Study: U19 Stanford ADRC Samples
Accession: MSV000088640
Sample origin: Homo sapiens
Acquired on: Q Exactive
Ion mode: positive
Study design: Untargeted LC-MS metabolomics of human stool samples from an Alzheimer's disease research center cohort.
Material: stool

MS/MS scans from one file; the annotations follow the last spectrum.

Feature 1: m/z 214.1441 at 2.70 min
- Tall, 25-100%: 126.092 [C7H12NO+ (C4H8O2 lost)] / 83.086 [C6H11+ (C5H9NO3 lost)]
- Medium, 5-25%: 133.101 [C10H13+ (CH7NO3 lost)] / 168.102 [C9H14NO2+ (C2H6O lost)] / 55.055 [C4H7+ (C7H13NO3 lost)] / 214.144 [C11H20NO3+ precursor] / 196.134 [C11H18NO2+ (H2O lost)] / 151.112 [C10H15O+ (CH5NO2 lost)] / 179.107 [C11H15O2+ (H2O + NH3 lost)] / 135.117 [C10H15+ (CH5NO3 lost)] / 127.095 / 161.096 [C11H13O+ (2 H2O + NH3 lost)] / 109.101 [C8H13+ (C3H7NO3 lost)] / 91.054 [C7H7+ (C4H13NO3 lost)]
Feature 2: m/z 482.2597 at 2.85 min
- Tall, 25-100%: 153.128 [C10H17O+]
- Medium, 5-25%: 115.039 [C5H7O3+] / 97.029 [C5H5O2+] / 133.050 [C5H9O4+] / 135.117 [C10H15+] / 87.044 [C4H7O2+] / 154.131 / 69.034 [C4H5O+] / 93.070 [C7H9+] / 71.049 [C4H7O+] / 85.029 [C4H5O2+] / 81.070 [C6H9+] / 89.060 [C4H9O2+]
- Short, 0-5%: 70.065
Feature 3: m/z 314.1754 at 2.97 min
- Tall, 25-100%: 314.175 [C19H24NO3+ precursor] / 237.091 [C16H13O2+ (C3H11NO lost)]
- Medium, 5-25%: 238.095 / 149.060 [C9H9O2+ (C10H15NO lost)] / 177.055 [C10H9O3+ (C9H15N lost)] / 91.054 [C7H7+] / 296.165 [C19H22NO2+ (H2O lost)] / 165.000 / 151.039 [C8H7O3+ (C11H17N lost)]
- Short, 0-5%: 72.081 [C4H10N+] / 105.070 [C8H9+] / 133.065 [C9H9O+ (C10H15NO2 lost)] / 227.070 [C14H11O3+ (C5H13N lost)] / 99.044 [C5H7O2+]
Feature 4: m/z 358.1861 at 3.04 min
- Tall, 25-100%: 126.092 [C7H12NO+] / 99.044 [C5H7O2+] / 86.097 [C5H12N+] / 83.086 [C6H11+] / 84.081 [C5H10N+]
- Medium, 5-25%: 163.075 [C10H11O2+ (C7H17NO5 lost)] / 55.055 [C4H7+] / 101.060 [C5H9O2+] / 212.128 [C11H18NO3+ (C6H10O4 lost)] / 123.081 [C8H11O+] / 165.091 [C10H13O2+ (C7H15NO5 lost)] / 89.060 [C4H9O2+] / 109.065 [C7H9O+] / 111.081 [C7H11O+]
Feature 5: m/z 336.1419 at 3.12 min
- Tall, 25-100%: 336.142 [C15H23NNaO6+ precursor]
- Medium, 5-25%: 182.082 [C9H12NO3+ (C6H11NaO3 lost)] / 164.071 [C9H10NO2+ (C6H13NaO4 lost)] / 318.131 [C15H21NNaO5+ (H2O lost)] / 210.113 [C11H16NO3+ (C4H7NaO3 lost)] / 283.154 [C15H23O5+ (NNaO lost)] / 191.107 [C12H15O2+ (C3H8NNaO4 lost)] / 236.126 [C11H19NNaO3+ (C4H4O3 lost)] / 301.164 / 95.049 [C6H7O+] / 227.128 [C12H19O4+ (C3H4NNaO2 lost)] / 124.076 [C7H10NO+] / 109.065 [C7H9O+]
- Short, 0-5%: 81.070 [C6H9+]
Feature 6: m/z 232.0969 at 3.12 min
- Tall, 25-100%: 186.092 [C12H12NO+ (CH2O2 lost)]
- Medium, 5-25%: 91.054 [C7H7+ (C6H7NO3 lost)] / 158.096 [C11H12N+ (C2H2O3 lost)] / 187.095 / 215.128 / 232.097 [C13H14NO3+ precursor] / 81.034 [C5H5O+ (C8H9NO2 lost)]
- Short, 0-5%: 123.081 [C8H11O+ (C5H3NO2 lost)] / 97.065 / 99.044 / 118.972 / 179.107 / 197.118
Feature 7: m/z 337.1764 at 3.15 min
- Tall, 25-100%: 164.071 [C9H10NO2+ (C8H15NO3 lost)] / 182.081 [C9H12NO3+ (C8H13NO2 lost)] / 309.181 [C16H25N2O4+ (CO lost)] / 291.170 [C16H23N2O3+ (CH2O2 lost)] / 337.176 [C17H25N2O5+ precursor]
- Medium, 5-25%: 191.118 [C11H15N2O+ (C6H10O4 lost)] / 310.184 / 222.112 [C12H16NO3+ (C5H9NO2 lost)] / 176.071 [C10H10NO2+ (C7H15NO3 lost)] / 292.174 / 101.060 [C5H9O2+] / 136.076 [C8H10NO+] / 152.071 [C8H10NO2+ (C9H15NO3 lost)] / 273.160 [C16H21N2O2+ (CH2O2 + H2O lost)]
Feature 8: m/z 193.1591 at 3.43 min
- Tall, 25-100%: 135.117 [C10H15+ (C3H6O lost)] / 119.086 [C9H11+ (C4H10O lost)] / 193.159 [C13H21O+ precursor] / 109.101 [C8H13+ (C5H8O lost)] / 175.148 [C13H19+ (H2O lost)] / 133.101 [C10H13+ (C3H8O lost)]
- Medium, 5-25%: 95.086 [C7H11+ (C6H10O lost)] / 107.086 [C8H11+ (C5H10O lost)] / 121.101 [C9H13+ (C4H8O lost)] / 137.096 [C9H13O+ (C4H8 lost)] / 149.133 [C11H17+ (C2H4O lost)] / 135.044 / 123.081 [C8H11O+ (C5H10 lost)] / 136.120
Feature 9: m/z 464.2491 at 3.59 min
- Tall, 25-100%: 139.076 [C8H11O2+] / 227.128 [C12H19O4+] / 245.139 [C12H21O5+] / 167.071 [C9H11O3+] / 180.102 [C10H14NO2+] / 125.096 [C8H13O+] / 464.244 / 189.113 [C9H17O4+] / 296.165 / 429.212 [C21H33O9+ (H2O + NH3 lost)] / 241.107 [C12H17O5+]
- Medium, 5-25%: 111.081 [C7H11O+] / 171.102 [C9H15O3+] / 97.101 [C7H13+]
Feature 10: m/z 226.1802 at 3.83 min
- Tall, 25-100%: 226.180 [C13H24NO2+ precursor] / 180.175 [C12H22N+ (CH2O2 lost)] / 209.154 [C13H21O2+ (NH3 lost)] / 81.070 [C6H9+ (C7H15NO2 lost)] / 83.086 [C6H11+ (C7H13NO2 lost)] / 121.101 [C9H13+ (C4H11NO2 lost)] / 95.086 [C7H11+ (C6H13NO2 lost)] / 107.086 [C8H11+ (C5H13NO2 lost)] / 97.101 [C7H13+ (C6H11NO2 lost)] / 163.148 [C12H19+ (CH5NO2 lost)] / 71.049 [C4H7O+ (C9H17NO lost)] / 69.070 [C5H9+ (C8H15NO2 lost)] / 109.101 [C8H13+ (C5H11NO2 lost)] / 90.977
Feature 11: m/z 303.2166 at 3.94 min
- Tall, 25-100%: 249.185 [C16H25O2+ (3 H2O lost)] / 180.102 / 90.977 / 121.101 [C9H13+ (C7H18O5 lost)]
- Medium, 5-25%: 107.086 [C8H11+ (C8H20O5 lost)] / 250.188 / 95.086 [C7H11+] / 93.070 [C7H9+] / 135.117 [C10H15+ (C6H16O5 lost)] / 143.070 [C7H11O3+ (C9H20O2 lost)] / 69.070 [C5H9+] / 97.065 [C6H9O+] / 81.070 [C6H9+] / 115.075 [C6H11O2+ (C10H20O3 lost)]
Feature 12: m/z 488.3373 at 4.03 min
- Tall, 25-100%: 428.316 [C27H42NO3+ (C2H4O2 lost)] / 271.206 [C19H27O+] / 488.337 [C29H46NO5+ precursor] / 161.133 [C12H17+] / 70.065 [C4H8N+] / 381.279 [C26H37O2+ (C3H9NO3 lost)] / 429.320
- Medium, 5-25%: 410.305 [C27H40NO2+ (C2H6O3 lost)] / 121.065 [C8H9O+] / 272.209 / 197.082 [C10H13O4+] / 95.086 [C7H11+] / 100.076 [C5H10NO+] / 83.049 [C5H7O+]

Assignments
1 (214.1441): Composition C11H20NO3+; not identified further.
2 (482.2597): Ion C21H40NO11+, likely [M+NH4]+ of C21H36O11; structure open.
Structure candidates for C21H36O11 [M+NH4]+, most likely first: C=CC1(C)CCC(C(C)(C)OC2OC(COC3OCC(O)(CO)C3O)C(O)C(O)C2O)O1, p=13%; CC1(C)C2CCC(O)(COC3OC(COC4OCC(O)(CO)C4O)C(O)C(O)C3O)C1C2, p=4%; CC1(C)OC2(C)CCC1CC2OC1OC(COC2OCC(O)(CO)C2O)C(O)C(O)C1O, p=4%; Linalool oxide D 3-[apiosyl-(1->6)-glucoside], C=CC1(C)CCC(OC2OC(COC3OCC(O)(CO)C3O)C(O)C(O)C2O)C(C)(C)O1, p=4%; other, p=75%
3 (314.1754): Composition C19H24NO3+; not identified further.
4 (358.1861): Best ion formula, uncertain: C17H28NO7+.
5 (336.1419): Composition C15H23NNaO6+; not identified further. This ion alone may not settle the call.
6 (232.0969): Composition C13H14NO3+; not identified further.
7 (337.1764): Composition C17H25N2O5+; not identified further.
8 (193.1591): Composition C13H21O+; not identified further.
9 (464.2491): Composition C21H38NO10+; not identified further.
10 (226.1802): Composition C13H24NO2+; not identified further.
11 (303.2166): Ion C16H31O5+, likely [M+H]+ of C16H30O5; structure open. Likely class: Fatty Acyls.
12 (488.3373): Composition C29H46NO5+; not identified further. Likely class: Steroids and steroid derivatives.
